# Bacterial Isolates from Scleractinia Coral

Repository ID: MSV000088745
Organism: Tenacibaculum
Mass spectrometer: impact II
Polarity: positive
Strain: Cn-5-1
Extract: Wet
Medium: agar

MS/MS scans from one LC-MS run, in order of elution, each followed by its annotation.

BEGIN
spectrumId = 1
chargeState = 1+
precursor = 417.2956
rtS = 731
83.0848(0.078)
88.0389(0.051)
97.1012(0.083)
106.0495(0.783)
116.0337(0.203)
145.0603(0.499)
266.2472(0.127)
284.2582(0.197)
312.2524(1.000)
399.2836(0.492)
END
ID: C21H41N2O6+; most likely C21H40N2O6 as [M+H]+. No structure assigned.
Structure candidates for C21H40N2O6 [M+H]+, most likely first: CCCCCCCCCCCCCC(O)CC(=O)NCC(=O)NC(CO)C(=O)O (in silico), p=0.20; CC(C)CCCCCCCCCCC(O)CC(=O)NCC(=O)NC(CO)C(=O)O (in silico), p=0.04; other, p=0.76
Peaks: 399.2836 C21H39N2O5+ loss of H2O; 312.2524 C18H34NO3+ loss of C3H7NO3; 284.2582 C17H34NO2+ loss of C4H7NO4; 266.2472 C17H32NO+ loss of C4H9NO5; 145.0603 C5H9N2O3+; 116.0337 C4H6NO3+; 106.0495 C3H8NO3+; 97.1012 C7H13+; 88.0389 C3H6NO2+; 83.0848 C6H11+

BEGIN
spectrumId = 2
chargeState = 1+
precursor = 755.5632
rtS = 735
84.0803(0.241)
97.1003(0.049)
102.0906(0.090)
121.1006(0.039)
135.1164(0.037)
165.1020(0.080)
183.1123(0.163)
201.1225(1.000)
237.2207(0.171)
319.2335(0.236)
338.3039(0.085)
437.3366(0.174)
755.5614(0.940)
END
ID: C39H75N6O8+; most likely C39H74N6O8 as [M+H]+. No structure assigned.
Structure candidates for C39H74N6O8 [M+H]+, most likely first: CCCCCCCCCCCCCC=CC(=O)N(O)CCCCCNC(=O)CCC(=O)N(O)CCCCCNC(=O)CCC(=O)N(O)CCCCCN (in silico), p=0.11; other, p=0.89
Peaks: 755.5614 precursor; 437.3366 C25H45N2O4+; 319.2335 C14H31N4O4+; 237.2207 C16H29O+; 183.1123 C9H15N2O2+; 102.0906 C5H12NO+; 97.1003 C7H13+; 84.0803 C5H10N+

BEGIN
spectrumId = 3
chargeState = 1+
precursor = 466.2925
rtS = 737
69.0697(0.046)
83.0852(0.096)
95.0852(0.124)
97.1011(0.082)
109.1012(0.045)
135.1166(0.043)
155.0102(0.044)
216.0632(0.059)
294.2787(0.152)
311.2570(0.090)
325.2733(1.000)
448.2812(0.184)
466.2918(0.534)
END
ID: lysophosphatidylethanolamine; LPE 17:1; C22H44NO7P; [M+H]+.
Peaks: 466.2918 precursor; 448.2812 C22H43NO6P+ loss of H2O; 325.2733 C20H37O3+ loss of C2H8NO4P; 311.2570 C19H35O3+ loss of C3H10NO4P; 294.2787 C19H36NO+ loss of C3H9O6P; 216.0632 C5H15NO6P+; 155.0102 C3H8O5P+; 135.1166 C10H15+; 109.1012 C8H13+; 97.1011 C7H13+; 95.0852 C7H11+; 83.0852 C6H11+; 69.0697 C5H9+

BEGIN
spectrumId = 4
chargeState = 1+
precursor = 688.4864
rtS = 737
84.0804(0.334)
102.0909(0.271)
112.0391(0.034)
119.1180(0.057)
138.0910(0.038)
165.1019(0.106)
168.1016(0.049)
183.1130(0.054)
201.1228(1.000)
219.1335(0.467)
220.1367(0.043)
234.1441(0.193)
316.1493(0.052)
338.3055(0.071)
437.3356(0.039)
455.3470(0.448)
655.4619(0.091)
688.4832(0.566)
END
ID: C34H66N5O9+; most likely C34H65N5O9 as [M+H]+. No structure assigned.
Structure candidates for C34H65N5O9 [M+H]+, most likely first: O=C(CCC(=O)NCCCCCN(O)C(=O)CCC(=O)NCCCCCN(O)C(=O)CCCCCCCCCCCCCCCO)NO (in silico), p=0.11; other, p=0.89
Peaks: 688.4832 precursor; 455.3470 C25H47N2O5+; 338.3055 C21H40NO2+; 316.1493 C13H22N3O6+; 234.1441 C9H20N3O4+; 219.1335 C9H19N2O4+; 183.1130 C9H15N2O2+; 168.1016 C9H14NO2+; 119.1180 C5H15N2O+; 102.0909 C5H12NO+; 84.0804 C5H10N+

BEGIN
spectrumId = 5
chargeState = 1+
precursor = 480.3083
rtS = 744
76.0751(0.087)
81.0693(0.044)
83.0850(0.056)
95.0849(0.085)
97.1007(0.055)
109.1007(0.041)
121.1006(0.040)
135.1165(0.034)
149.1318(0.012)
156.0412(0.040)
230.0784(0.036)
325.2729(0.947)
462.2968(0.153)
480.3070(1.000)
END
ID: The ion is C23H47NO7P+.
Peaks: 480.3070 precursor; 462.2968 C23H45NO6P+ loss of H2O; 325.2729 C20H37O3+ loss of C3H10NO4P; 156.0412 C3H11NO4P+; 121.1006 C9H13+; 109.1007 C8H13+; 97.1007 C7H13+; 95.0849 C7H11+; 83.0850 C6H11+; 81.0693 C6H9+; 76.0751 C3H10NO+

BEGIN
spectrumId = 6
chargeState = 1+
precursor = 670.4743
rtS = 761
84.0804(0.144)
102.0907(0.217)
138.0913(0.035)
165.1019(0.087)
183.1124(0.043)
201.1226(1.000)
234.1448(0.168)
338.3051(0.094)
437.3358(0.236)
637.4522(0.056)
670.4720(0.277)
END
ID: C34H64N5O8+; most likely C34H63N5O8 as [M+H]+. No structure assigned.
Structure candidates for C34H63N5O8 [M+H]+, most likely first: CCCCCCCCCCCCCC=CC(=O)N(O)CCCCCNC(=O)CCC(=O)N(O)CCCCCNC(=O)CCC(=O)NO (in silico), p=0.16; CC(C)CCCCCCCCCCC=CC(=O)N(O)CCCCCNC(=O)CCC(=O)N(O)CCCCCNC(=O)CCC(=O)NO (in silico), p=0.03; other, p=0.81
Peaks: 670.4720 precursor; 338.3051 C21H40NO2+; 234.1448 C9H20N3O4+; 183.1124 C9H15N2O2+; 102.0907 C5H12NO+; 84.0804 C5H10N+

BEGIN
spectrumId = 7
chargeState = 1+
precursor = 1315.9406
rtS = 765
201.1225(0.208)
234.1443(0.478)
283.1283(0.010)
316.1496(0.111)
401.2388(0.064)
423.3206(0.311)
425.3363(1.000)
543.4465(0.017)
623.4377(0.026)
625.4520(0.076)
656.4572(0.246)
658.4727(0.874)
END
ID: The ion is C66H127N10O16+.
Peaks: 234.1443 C9H20N3O4+

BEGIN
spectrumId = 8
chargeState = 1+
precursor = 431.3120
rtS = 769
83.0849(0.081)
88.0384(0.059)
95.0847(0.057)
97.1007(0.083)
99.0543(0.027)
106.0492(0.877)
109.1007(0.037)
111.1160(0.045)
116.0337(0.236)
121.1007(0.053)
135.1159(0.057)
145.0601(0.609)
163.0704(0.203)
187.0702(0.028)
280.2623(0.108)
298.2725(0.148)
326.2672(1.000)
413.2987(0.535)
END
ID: C22H43N2O6+; most likely C22H42N2O6 as [M+H]+. No structure assigned. Likely class: Carboxylic acids and derivatives.
Structure candidates for C22H42N2O6 [M+H]+, most likely first: N-3-hydroxy-13-methyl-hexadecanoyl glycyl-serine, CC(C)CCCCCCCCCCCC(O)CC(=O)NCC(=O)NC(CO)C(=O)O, p=0.30; CCCCCCCCCCCCCCC(O)CC(=O)NCC(=O)NC(CO)C(=O)O (in silico), p=0.03; CCCC(C)CCCCCCCCCC(O)CC(=O)NCC(=O)NC(CO)C(=O)O, p=0.03; other, p=0.64
Peaks: 413.2987 C22H41N2O5+ loss of H2O; 326.2672 C19H36NO3+ loss of C3H7NO3; 298.2725 C18H36NO2+ loss of C4H7NO4; 280.2623 C18H34NO+ loss of C4H9NO5; 163.0704 C5H11N2O4+; 145.0601 C5H9N2O3+; 135.1159 C10H15+; 121.1007 C9H13+; 116.0337 C4H6NO3+; 111.1160 C8H15+; 106.0492 C3H8NO3+; 97.1007 C7H13+; 95.0847 C7H11+; 88.0384 C3H6NO2+; 83.0849 C6H11+

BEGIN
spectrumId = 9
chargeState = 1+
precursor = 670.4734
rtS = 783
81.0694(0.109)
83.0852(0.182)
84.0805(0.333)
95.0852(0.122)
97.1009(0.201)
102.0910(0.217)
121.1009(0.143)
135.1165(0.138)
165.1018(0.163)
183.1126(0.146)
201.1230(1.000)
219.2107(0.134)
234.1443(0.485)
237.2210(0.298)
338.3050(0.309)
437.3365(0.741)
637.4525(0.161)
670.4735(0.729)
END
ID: C34H64N5O8+; most likely C34H63N5O8 as [M+H]+. No structure assigned.
Structure candidates for C34H63N5O8 [M+H]+, most likely first: CCCCCCCCCCCCCC=CC(=O)N(O)CCCCCNC(=O)CCC(=O)N(O)CCCCCNC(=O)CCC(=O)NO (in silico), p=0.16; CC(C)CCCCCCCCCCC=CC(=O)N(O)CCCCCNC(=O)CCC(=O)N(O)CCCCCNC(=O)CCC(=O)NO (in silico), p=0.03; other, p=0.81
Peaks: 670.4735 precursor; 437.3365 C25H45N2O4+; 338.3050 C21H40NO2+; 237.2210 C16H29O+; 234.1443 C9H20N3O4+; 219.2107 C16H27+; 183.1126 C9H15N2O2+; 135.1165 C10H15+; 121.1009 C9H13+; 102.0910 C5H12NO+; 97.1009 C7H13+; 95.0852 C7H11+; 84.0805 C5H10N+; 83.0852 C6H11+; 81.0694 C6H9+

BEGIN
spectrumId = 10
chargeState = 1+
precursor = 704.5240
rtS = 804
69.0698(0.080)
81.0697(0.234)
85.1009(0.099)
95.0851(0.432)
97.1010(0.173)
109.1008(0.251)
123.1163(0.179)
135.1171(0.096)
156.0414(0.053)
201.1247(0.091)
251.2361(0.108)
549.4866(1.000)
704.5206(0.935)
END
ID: The ion is C38H75NO8P+. Likely class: Glycerophospholipids.
Peaks: 704.5206 precursor; 549.4866 C35H65O4+ loss of C3H10NO4P; 251.2361 C17H31O+; 156.0414 C3H11NO4P+; 135.1171 C10H15+; 123.1163 C9H15+; 109.1008 C8H13+; 97.1010 C7H13+; 95.0851 C7H11+; 85.1009 C6H13+; 81.0697 C6H9+; 69.0698 C5H9+

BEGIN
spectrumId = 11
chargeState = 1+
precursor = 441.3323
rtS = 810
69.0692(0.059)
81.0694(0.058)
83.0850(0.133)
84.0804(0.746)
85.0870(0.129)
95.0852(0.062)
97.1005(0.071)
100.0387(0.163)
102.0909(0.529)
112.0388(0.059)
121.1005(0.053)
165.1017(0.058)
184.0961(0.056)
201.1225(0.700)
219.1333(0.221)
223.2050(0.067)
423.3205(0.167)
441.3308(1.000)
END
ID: Level 4: C24H45N2O5+.
Peaks: 441.3308 precursor; 423.3205 C24H43N2O4+ loss of H2O; 223.2050 C15H27O+; 219.1333 C9H19N2O4+; 184.0961 C9H14NO3+; 121.1005 C9H13+; 112.0388 C5H6NO2+; 102.0909 C5H12NO+; 100.0387 C4H6NO2+; 97.1005 C7H13+; 95.0852 C7H11+; 84.0804 C5H10N+; 83.0850 C6H11+; 81.0694 C6H9+; 69.0692 C5H9+

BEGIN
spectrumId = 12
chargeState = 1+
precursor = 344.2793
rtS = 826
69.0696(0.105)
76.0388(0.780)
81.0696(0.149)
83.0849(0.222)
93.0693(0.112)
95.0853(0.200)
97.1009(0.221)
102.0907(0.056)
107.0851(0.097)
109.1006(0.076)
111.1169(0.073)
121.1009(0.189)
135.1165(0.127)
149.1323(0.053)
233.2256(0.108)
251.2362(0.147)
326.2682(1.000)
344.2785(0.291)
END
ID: The ion is C19H38NO4+. Likely class: Carboxylic acids and derivatives.
Peaks: 344.2785 precursor; 326.2682 C19H36NO3+ loss of H2O; 251.2362 C17H31O+ loss of C2H7NO3; 233.2256 C17H29+ loss of C2H9NO4; 149.1323 C11H17+ loss of C8H21NO4; 135.1165 C10H15+; 121.1009 C9H13+; 111.1169 C8H15+; 109.1006 C8H13+; 107.0851 C8H11+; 102.0907 C5H12NO+; 97.1009 C7H13+; 95.0853 C7H11+; 93.0693 C7H9+; 83.0849 C6H11+; 81.0696 C6H9+; 76.0388 C2H6NO2+; 69.0696 C5H9+

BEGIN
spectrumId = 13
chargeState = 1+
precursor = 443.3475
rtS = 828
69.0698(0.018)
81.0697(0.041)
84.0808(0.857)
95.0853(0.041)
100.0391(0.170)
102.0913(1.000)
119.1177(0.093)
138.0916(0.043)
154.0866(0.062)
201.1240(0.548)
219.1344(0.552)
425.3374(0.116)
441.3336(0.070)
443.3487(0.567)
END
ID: C24H47N2O5+; most likely C24H46N2O5 as [M+H]+. No structure assigned.
Peaks: 443.3487 precursor; 425.3374 C24H45N2O4+ loss of H2O; 219.1344 C9H19N2O4+; 154.0866 C8H12NO2+; 138.0916 C8H12NO+; 119.1177 C5H15N2O+; 102.0913 C5H12NO+; 100.0391 C4H6NO2+; 95.0853 C7H11+; 84.0808 C5H10N+; 81.0697 C6H9+

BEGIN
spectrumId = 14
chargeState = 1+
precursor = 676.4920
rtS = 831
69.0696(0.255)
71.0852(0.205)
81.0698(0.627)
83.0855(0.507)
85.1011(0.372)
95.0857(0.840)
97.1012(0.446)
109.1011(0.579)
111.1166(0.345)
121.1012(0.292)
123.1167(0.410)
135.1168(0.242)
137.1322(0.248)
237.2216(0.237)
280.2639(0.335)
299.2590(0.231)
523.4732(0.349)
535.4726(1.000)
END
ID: Lipid: PE 31:1 (C36H70NO8P, [M+H]+). Only the total of carbons and double bonds is known.
Peaks: 535.4726 C34H63O4+ loss of C2H8NO4P; 523.4732 C33H63O4+ loss of C3H8NO4P; 299.2590 C18H35O3+; 280.2639 C18H34NO+; 237.2216 C16H29O+; 137.1322 C10H17+; 135.1168 C10H15+; 123.1167 C9H15+; 121.1012 C9H13+; 111.1166 C8H15+; 109.1011 C8H13+; 97.1012 C7H13+; 95.0857 C7H11+; 85.1011 C6H13+; 83.0855 C6H11+; 81.0698 C6H9+; 71.0852 C5H11+; 69.0696 C5H9+

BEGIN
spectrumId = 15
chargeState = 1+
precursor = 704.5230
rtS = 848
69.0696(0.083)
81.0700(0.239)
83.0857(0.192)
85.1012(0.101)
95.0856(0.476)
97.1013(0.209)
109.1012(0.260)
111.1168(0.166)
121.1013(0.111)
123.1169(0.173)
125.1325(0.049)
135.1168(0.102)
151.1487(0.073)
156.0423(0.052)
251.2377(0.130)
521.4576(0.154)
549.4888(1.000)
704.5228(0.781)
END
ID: The ion is C38H75NO8P+.
Peaks: 704.5228 precursor; 549.4888 C35H65O4+ loss of C3H10NO4P; 521.4576 C33H61O4+ loss of C5H14NO4P; 251.2377 C17H31O+; 156.0423 C3H11NO4P+; 151.1487 C11H19+; 135.1168 C10H15+; 125.1325 C9H17+; 123.1169 C9H15+; 121.1013 C9H13+; 111.1168 C8H15+; 109.1012 C8H13+; 97.1013 C7H13+; 95.0856 C7H11+; 85.1012 C6H13+; 83.0857 C6H11+; 81.0700 C6H9+; 69.0696 C5H9+

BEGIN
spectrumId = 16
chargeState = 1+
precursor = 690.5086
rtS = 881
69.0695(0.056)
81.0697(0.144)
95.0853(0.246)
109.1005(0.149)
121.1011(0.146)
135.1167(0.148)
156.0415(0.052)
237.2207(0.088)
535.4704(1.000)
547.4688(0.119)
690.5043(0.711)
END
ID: The ion is C37H73NO8P+.
Peaks: 690.5043 precursor; 547.4688 C35H63O4+ loss of C2H10NO4P; 535.4704 C34H63O4+ loss of C3H10NO4P; 237.2207 C16H29O+; 156.0415 C3H11NO4P+; 135.1167 C10H15+; 121.1011 C9H13+; 109.1005 C8H13+; 95.0853 C7H11+; 81.0697 C6H9+; 69.0695 C5H9+

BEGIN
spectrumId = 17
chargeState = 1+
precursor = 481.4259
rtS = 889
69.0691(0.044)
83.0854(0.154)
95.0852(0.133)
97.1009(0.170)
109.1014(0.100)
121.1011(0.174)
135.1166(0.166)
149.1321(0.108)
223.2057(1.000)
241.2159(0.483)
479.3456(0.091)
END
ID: The ion is C30H57O4+.
Peaks: 241.2159 C15H29O2+; 223.2057 C15H27O+; 149.1321 C11H17+; 135.1166 C10H15+; 121.1011 C9H13+; 109.1014 C8H13+; 97.1009 C7H13+; 95.0852 C7H11+; 83.0854 C6H11+; 69.0691 C5H9+

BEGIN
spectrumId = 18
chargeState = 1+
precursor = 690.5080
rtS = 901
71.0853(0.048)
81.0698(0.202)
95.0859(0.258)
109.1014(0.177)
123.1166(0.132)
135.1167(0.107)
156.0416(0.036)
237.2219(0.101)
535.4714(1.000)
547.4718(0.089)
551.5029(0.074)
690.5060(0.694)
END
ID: The ion is C37H73NO8P+.
Peaks: 690.5060 precursor; 551.5029 C35H67O4+ loss of C2H6NO4P; 547.4718 C35H63O4+ loss of C2H10NO4P; 535.4714 C34H63O4+ loss of C3H10NO4P; 237.2219 C16H29O+; 135.1167 C10H15+; 123.1166 C9H15+; 109.1014 C8H13+; 95.0859 C7H11+; 81.0698 C6H9+; 71.0853 C5H11+

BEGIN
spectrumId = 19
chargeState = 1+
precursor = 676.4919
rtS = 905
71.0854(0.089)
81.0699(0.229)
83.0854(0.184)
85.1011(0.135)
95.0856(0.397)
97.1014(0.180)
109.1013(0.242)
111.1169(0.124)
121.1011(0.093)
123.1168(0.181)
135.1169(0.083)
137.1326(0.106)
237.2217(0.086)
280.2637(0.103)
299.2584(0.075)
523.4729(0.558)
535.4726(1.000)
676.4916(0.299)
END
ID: [M+H]+ of PE 31:1, C36H70NO8P (rule-based lipid annotation).
Peaks: 676.4916 precursor; 535.4726 C34H63O4+ loss of C2H8NO4P; 523.4729 C33H63O4+ loss of C3H8NO4P; 299.2584 C18H35O3+; 280.2637 C18H34NO+; 237.2217 C16H29O+; 137.1326 C10H17+; 135.1169 C10H15+; 123.1168 C9H15+; 121.1011 C9H13+; 111.1169 C8H15+; 109.1013 C8H13+; 97.1014 C7H13+; 95.0856 C7H11+; 85.1011 C6H13+; 83.0854 C6H11+; 81.0699 C6H9+; 71.0854 C5H11+

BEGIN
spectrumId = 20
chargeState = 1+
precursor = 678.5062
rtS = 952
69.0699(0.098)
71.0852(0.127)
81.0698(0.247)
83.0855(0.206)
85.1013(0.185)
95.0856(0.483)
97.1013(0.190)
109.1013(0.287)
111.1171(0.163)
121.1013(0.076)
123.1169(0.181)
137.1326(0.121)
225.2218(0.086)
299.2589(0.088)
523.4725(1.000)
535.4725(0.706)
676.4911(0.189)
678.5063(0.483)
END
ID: The ion is C36H73NO8P+. Likely class: Glycerophospholipids.
Peaks: 678.5063 precursor; 535.4725 C34H63O4+ loss of C2H10NO4P; 523.4725 C33H63O4+ loss of C3H10NO4P; 299.2589 C18H35O3+; 225.2218 C15H29O+; 137.1326 C10H17+; 123.1169 C9H15+; 121.1013 C9H13+; 111.1171 C8H15+; 109.1013 C8H13+; 97.1013 C7H13+; 95.0856 C7H11+; 85.1013 C6H13+; 83.0855 C6H11+; 81.0698 C6H9+; 71.0852 C5H11+; 69.0699 C5H9+
